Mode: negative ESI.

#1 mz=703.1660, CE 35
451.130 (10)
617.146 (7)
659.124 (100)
Formula only (level 4): C28H33FN2O18, [M-H]-. Eluted at 3814 s.
Fragment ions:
659.124: C27H28FO18-

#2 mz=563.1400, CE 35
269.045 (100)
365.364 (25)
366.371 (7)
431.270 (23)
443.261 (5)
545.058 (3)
Likely formula C26H28O14 ([M-H]-, ion C26H27O14-). Eluted at 4252 s.
Fragment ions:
269.045: C15H9O5-
Structure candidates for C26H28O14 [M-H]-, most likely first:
Apiin, O=c1cc(-c2ccc(O)cc2)oc2cc(OC3OC(CO)C(O)C(O)C3OC3OCC(O)(CO)C3O)cc(O)c12 20%
other 80%

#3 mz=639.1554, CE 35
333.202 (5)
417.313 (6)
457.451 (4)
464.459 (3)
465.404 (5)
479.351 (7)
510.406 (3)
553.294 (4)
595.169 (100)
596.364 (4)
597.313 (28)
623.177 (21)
Ion formula C28H31O17-; adduct and structure open. Eluted at 2775 s.
Fragment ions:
595.169: C27H31O15-

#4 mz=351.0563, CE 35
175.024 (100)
Best ion formula, uncertain: C12H15O12-. Eluted at 1065 s.
Fragment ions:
175.024: C6H7O6-

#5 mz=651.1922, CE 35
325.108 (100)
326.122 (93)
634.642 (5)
Best ion formula, uncertain: C30H35O16-. Eluted at 2154 s.
Fragment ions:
325.108: C19H17O5-

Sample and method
Listed for the study as a whole: Petroselinum crispum, blank sample
Mass spectrometer: LTQ-FT (Thermo Fisher Scientific)
Sample metadata: tissue: shoot; cultivar: Paramount; organism: Petroselinum crispum; treatment: cultivation shelf grown, 34S labeled
Project: LC-MS analysis of parsley
Accession: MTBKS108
